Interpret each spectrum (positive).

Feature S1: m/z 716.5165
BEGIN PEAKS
576.5000 ... 27
575.4977 ... 100 (C37H67O4+)
280.2581 ... 20
265.2484 ... 32
237.2175 ... 18
219.2096 ... 23 (C16H27+)
137.1303 ... 17 (C10H17+)
137.0938 ... 16
135.1153 ... 30 (C10H15+)
121.0999 ... 40 (C9H13+)
109.0995 ... 30 (C8H13+)
97.0999 ... 34 (C7H13+)
95.0832 ... 36
83.0843 ... 35 (C6H11+)
81.0692 ... 46 (C6H9+)
69.0680 ... 27
67.0536 ... 52 (C5H7+)
55.0531 ... 26 (C4H7+)
END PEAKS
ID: PE 34:2, C39H74NO8P, [M+H]+; phosphatidylethanolamine by its class-specific fragments. Sum composition; the individual chains are not resolved. tR 2186 s.

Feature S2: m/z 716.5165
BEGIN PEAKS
716.5141 ... 4 (precursor)
578.5175 ... 4
577.5121 ... 24 (C37H69O4+)
576.5028 ... 42
575.6322 ... 3
575.6021 ... 2
575.4977 ... 100 (C37H67O4+)
END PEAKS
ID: Lipid: PE 34:2 (C39H74NO8P, [M+H]+). tR 2182 s.

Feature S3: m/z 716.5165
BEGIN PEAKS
716.5122 ... 4 (precursor)
578.5134 ... 5
577.5118 ... 16 (C37H69O4+)
576.5009 ... 44
575.4978 ... 100 (C37H67O4+)
311.2515 ... 3
101.0706 ... 2
END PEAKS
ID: phosphatidylethanolamine; PE 34:2; C39H74NO8P; [M+H]+. Only the total of carbons and double bonds is known. tR 2190 s.

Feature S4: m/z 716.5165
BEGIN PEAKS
577.5062 ... 51
576.4982 ... 75
575.4980 ... 100 (C37H67O4+)
313.2637 ... 24
311.2556 ... 33 (C19H35O3+)
265.2480 ... 44
247.2390 ... 32 (C18H31+)
145.0970 ... 27
135.1142 ... 55
121.1000 ... 49 (C9H13+)
111.0776 ... 47
111.0435 ... 36 (C6H7O2+)
109.0996 ... 49 (C8H13+)
95.0853 ... 45 (C7H11+)
83.0829 ... 30
81.0670 ... 24
69.0696 ... 65 (C5H9+)
67.0548 ... 50
END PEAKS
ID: [M+H]+ of PE 34:2, C39H74NO8P (rule-based lipid annotation). tR 2182 s.

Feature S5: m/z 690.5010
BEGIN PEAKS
551.4923 ... 16
550.4849 ... 38
549.4827 ... 100 (C35H65O4+)
237.2170 ... 29
137.1304 ... 18 (C10H17+)
121.0988 ... 25
111.1173 ... 18
110.1042 ... 18
109.0994 ... 17 (C8H13+)
97.0999 ... 42 (C7H13+)
95.0841 ... 30 (C7H11+)
85.1011 ... 30 (C6H13+)
83.0850 ... 46 (C6H11+)
81.0696 ... 28 (C6H9+)
71.0855 ... 37 (C5H11+)
69.0678 ... 20
57.0692 ... 31 (C4H9+)
55.0538 ... 19 (C4H7+)
END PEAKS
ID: Level 3: PE 32:1 | C37H72NO8P | [M+H]+. tR 2204 s.

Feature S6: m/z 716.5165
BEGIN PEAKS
576.5013 ... 59
575.4981 ... 100 (C37H67O4+)
389.2980 ... 19
339.2863 ... 21 (C21H39O3+)
265.2485 ... 22
149.1294 ... 24
141.0904 ... 20 (C8H13O2+)
137.1309 ... 20 (C10H17+)
121.1004 ... 21 (C9H13+)
109.1002 ... 38 (C8H13+)
97.1000 ... 19 (C7H13+)
95.0837 ... 37 (C7H11+)
83.0851 ... 58 (C6H11+)
81.0683 ... 24 (C6H9+)
71.0847 ... 28 (C5H11+)
69.0694 ... 38 (C5H9+)
67.0542 ... 28 (C5H7+)
57.0683 ... 29
END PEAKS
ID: [M+H]+ of PE 34:2, C39H74NO8P (rule-based lipid annotation). tR 2202 s.

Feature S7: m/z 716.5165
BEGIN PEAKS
577.5135 ... 17 (C37H69O4+)
576.4982 ... 49
575.4971 ... 100 (C37H67O4+)
237.2183 ... 26 (C16H29O+)
135.1138 ... 21
123.1161 ... 24 (C9H15+)
121.1012 ... 20 (C9H13+)
111.1148 ... 19
111.0792 ... 18 (C7H11O+)
109.1019 ... 46
97.1004 ... 32 (C7H13+)
95.0840 ... 44 (C7H11+)
88.0746 ... 18 (C4H10NO+)
85.1006 ... 19 (C6H13+)
83.0857 ... 34 (C6H11+)
81.0684 ... 28 (C6H9+)
69.0688 ... 32 (C5H9+)
67.0542 ... 19 (C5H7+)
END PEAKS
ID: phosphatidylethanolamine; PE 34:2; C39H74NO8P; [M+H]+. tR 2174 s.

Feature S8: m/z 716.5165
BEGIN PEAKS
716.5085 ... 4 (precursor)
647.3784 ... 2
578.5180 ... 10
577.5137 ... 21 (C37H69O4+)
576.9638 ... 3
576.5020 ... 48
575.4976 ... 100 (C37H67O4+)
480.3008 ... 2
453.2762 ... 2
311.2563 ... 2
237.2185 ... 2
151.1087 ... 2
137.0934 ... 4
125.1311 ... 4
123.0404 ... 4
113.0594 ... 2
109.1022 ... 4
69.0700 ... 2
END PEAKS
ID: Fragments are those of a phosphatidylethanolamine. Mass fits PE 34:2, C39H74NO8P, as [M+H]+. tR 2178 s.

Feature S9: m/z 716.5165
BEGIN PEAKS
716.5148 ... 5 (precursor)
578.5172 ... 2
577.5091 ... 25
576.5005 ... 35
575.9732 ... 2
575.4977 ... 100 (C37H67O4+)
340.2910 ... 2
163.1443 ... 2
123.1164 ... 4
END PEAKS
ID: phosphatidylethanolamine; PE 34:2; C39H74NO8P; [M+H]+. Sum composition; the individual chains are not resolved. tR 2186 s.

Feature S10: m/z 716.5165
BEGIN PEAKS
577.5169 ... 26 (C37H69O4+)
576.5040 ... 20
575.4989 ... 100 (C37H67O4+)
339.2921 ... 14
280.2637 ... 14
266.2521 ... 19
237.2203 ... 16 (C16H29O+)
121.0995 ... 34 (C9H13+)
111.1148 ... 18
109.1003 ... 14 (C8H13+)
107.0839 ... 21 (C8H11+)
95.0844 ... 37 (C7H11+)
85.1001 ... 15 (C6H13+)
83.0854 ... 36 (C6H11+)
81.0692 ... 40 (C6H9+)
69.0702 ... 24 (C5H9+)
57.0690 ... 20 (C4H9+)
55.0540 ... 14 (C4H7+)
END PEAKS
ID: Fragments are those of a phosphatidylethanolamine. Mass fits PE 34:2, C39H74NO8P, as [M+H]+. tR 2209 s.

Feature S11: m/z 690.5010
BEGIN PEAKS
550.4856 ... 50
549.4828 ... 33 (C35H65O4+)
280.2621 ... 45 (C18H34NO+)
239.2338 ... 34 (C16H31O+)
237.2176 ... 32
109.1010 ... 42 (C8H13+)
107.0841 ... 22 (C8H11+)
95.0837 ... 100 (C7H11+)
93.0679 ... 20
86.1019 ... 17
85.1005 ... 29 (C6H13+)
83.0839 ... 54 (C6H11+)
81.0687 ... 45 (C6H9+)
71.0849 ... 35 (C5H11+)
69.0689 ... 42 (C5H9+)
67.0539 ... 20 (C5H7+)
57.0693 ... 42 (C4H9+)
55.0558 ... 20
END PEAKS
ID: Fragments are those of a phosphatidylethanolamine. Mass fits PE 32:1, C37H72NO8P, as [M+H]+. tR 2208 s.

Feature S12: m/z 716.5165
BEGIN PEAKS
577.5142 ... 19 (C37H69O4+)
576.5011 ... 27
575.4979 ... 100 (C37H67O4+)
280.2598 ... 17 (C18H34NO+)
139.1119 ... 14
135.1140 ... 30
121.1003 ... 60 (C9H13+)
109.0993 ... 39 (C8H13+)
97.0994 ... 40 (C7H13+)
95.0858 ... 51
85.0999 ... 13 (C6H13+)
83.0862 ... 36
81.0696 ... 68 (C6H9+)
79.0521 ... 15
71.0845 ... 30 (C5H11+)
69.0685 ... 45 (C5H9+)
67.0527 ... 18 (C5H7+)
57.0696 ... 30 (C4H9+)
END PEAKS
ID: [M+H]+ of PE 34:2, C39H74NO8P (rule-based lipid annotation). tR 2198 s.

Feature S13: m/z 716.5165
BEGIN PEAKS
716.5070 ... 3
683.3536 ... 2
579.5245 ... 2
578.5256 ... 3
577.5104 ... 15 (C37H69O4+)
576.6405 ... 3
576.6018 ... 4
576.5029 ... 58 (C33H71NO4P+)
576.1742 ... 3
576.0314 ... 3
575.4997 ... 100 (C37H67O4+)
472.2223 ... 2
462.2956 ... 4
265.2472 ... 4
229.1553 ... 2
195.0012 ... 2
101.0650 ... 4
69.0693 ... 2
END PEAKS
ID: Level 3: PE 34:2 | C39H74NO8P | [M+H]+. tR 2208 s.

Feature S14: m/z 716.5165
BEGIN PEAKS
716.5212 ... 8 (precursor)
701.6443 ... 2
684.5897 ... 2
683.6260 ... 3
578.5217 ... 3
577.5109 ... 17 (C37H69O4+)
577.1284 ... 2
576.5005 ... 56
576.0120 ... 2
575.9896 ... 2
575.5980 ... 2
575.4980 ... 100 (C37H67O4+)
521.4503 ... 2
480.3024 ... 4
357.1831 ... 2
281.2425 ... 2
265.1364 ... 2
196.1383 ... 2
END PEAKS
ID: Fragments are those of a phosphatidylethanolamine. Mass fits PE 34:2, C39H74NO8P, as [M+H]+. tR 2201 s.

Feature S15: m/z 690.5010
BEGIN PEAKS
551.4894 ... 13
550.4852 ... 38
549.4848 ... 100 (C35H65O4+)
282.2750 ... 12 (C18H36NO+)
219.2089 ... 18 (C16H27+)
125.0586 ... 9 (C7H9O2+)
123.1143 ... 45
121.0989 ... 21
113.0585 ... 17 (C6H9O2+)
109.1004 ... 60 (C8H13+)
97.0985 ... 26
95.0841 ... 62 (C7H11+)
85.1002 ... 17 (C6H13+)
83.0839 ... 33 (C6H11+)
81.0687 ... 33 (C6H9+)
69.0698 ... 34 (C5H9+)
57.0693 ... 49 (C4H9+)
55.0550 ... 25
END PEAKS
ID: [M+H]+ of PE 32:1, C37H72NO8P (rule-based lipid annotation). Only the total of carbons and double bonds is known. tR 2211 s.

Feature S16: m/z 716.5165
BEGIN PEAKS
716.5188 ... 4 (precursor)
578.5099 ... 3
577.5110 ... 26 (C37H69O4+)
576.5003 ... 49
575.9540 ... 2
575.4971 ... 100 (C37H67O4+)
435.3477 ... 2
357.1862 ... 2
135.1167 ... 4
124.1182 ... 2
93.0716 ... 2
END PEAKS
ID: PE 34:2, C39H74NO8P, [M+H]+; phosphatidylethanolamine by its class-specific fragments. tR 2194 s.

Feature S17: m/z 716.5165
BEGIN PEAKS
576.5043 ... 100 (C33H71NO4P+)
575.4968 ... 91 (C37H67O4+)
308.2897 ... 31
265.2481 ... 47
238.2205 ... 29
139.1092 ... 30
137.1302 ... 67
135.1147 ... 73 (C10H15+)
121.0991 ... 78 (C9H13+)
109.0980 ... 28
99.0778 ... 27
97.1005 ... 35 (C7H13+)
95.0859 ... 56
83.0845 ... 74 (C6H11+)
81.0681 ... 49
69.0691 ... 75 (C5H9+)
67.0532 ... 34 (C5H7+)
55.0548 ... 31 (C4H7+)
END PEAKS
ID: phosphatidylethanolamine; PE 34:2; C39H74NO8P; [M+H]+. Only the total of carbons and double bonds is known. tR 2194 s.

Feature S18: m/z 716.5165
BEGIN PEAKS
716.5129 ... 10 (precursor)
639.3765 ... 2
578.5237 ... 5
577.5797 ... 3
577.5093 ... 18
576.8392 ... 2
576.5023 ... 48
575.6353 ... 2
575.6050 ... 3
575.4996 ... 100 (C37H67O4+)
445.3183 ... 2
444.1842 ... 4
376.1513 ... 2
311.2555 ... 6 (C19H35O3+)
308.2874 ... 2
151.1465 ... 4 (C11H19+)
97.1000 ... 2
86.1054 ... 2
END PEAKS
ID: Level 3: PE 34:2 | C39H74NO8P | [M+H]+. tR 2198 s.

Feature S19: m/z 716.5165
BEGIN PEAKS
577.5018 ... 13
576.5008 ... 63
575.4983 ... 100 (C37H67O4+)
281.2642 ... 13
265.2484 ... 11
237.2173 ... 20
151.1429 ... 16
137.1299 ... 21
135.1160 ... 23 (C10H15+)
123.1162 ... 29 (C9H15+)
111.0784 ... 15 (C7H11O+)
109.1005 ... 44 (C8H13+)
95.0835 ... 40
85.0644 ... 13 (C5H9O+)
83.0850 ... 33 (C6H11+)
81.0690 ... 45 (C6H9+)
69.0697 ... 20 (C5H9+)
55.0555 ... 16
END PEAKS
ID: Fragments are those of a phosphatidylethanolamine. Mass fits PE 34:2, C39H74NO8P, as [M+H]+. tR 2178 s.

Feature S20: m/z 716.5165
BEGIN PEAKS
578.5103 ... 11 (C36H68NO4+)
577.5037 ... 7
576.4999 ... 41
575.4967 ... 100 (C37H67O4+)
219.2049 ... 11
151.1434 ... 11
135.1132 ... 11
123.1149 ... 9 (C9H15+)
121.0992 ... 10 (C9H13+)
111.1150 ... 10 (C8H15+)
109.1013 ... 11 (C8H13+)
97.1007 ... 15 (C7H13+)
95.0843 ... 38 (C7H11+)
93.0697 ... 10 (C7H9+)
83.0856 ... 17 (C6H11+)
81.0691 ... 11 (C6H9+)
69.0692 ... 27 (C5H9+)
55.0534 ... 18 (C4H7+)
END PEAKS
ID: [M+H]+ of PE 34:2, C39H74NO8P (rule-based lipid annotation). tR 2190 s.

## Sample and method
Source: Brachypodium distachyon
Instrument: 6520 Quadrupole Time-of-Flight LC/MS
Study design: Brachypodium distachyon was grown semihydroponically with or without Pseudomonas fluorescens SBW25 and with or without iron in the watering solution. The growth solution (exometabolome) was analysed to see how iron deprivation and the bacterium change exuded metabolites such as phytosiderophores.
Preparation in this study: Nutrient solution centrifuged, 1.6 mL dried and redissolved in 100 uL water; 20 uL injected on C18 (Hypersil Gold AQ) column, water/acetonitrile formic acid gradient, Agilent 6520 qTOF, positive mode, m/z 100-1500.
Sample metadata: strain: Bd21 and SBW25; material: plant growth solution
Title: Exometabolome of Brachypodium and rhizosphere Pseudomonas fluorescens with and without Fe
Keywords: Grass, Pseudomonas, Iron deficiency, Phytosiderophore
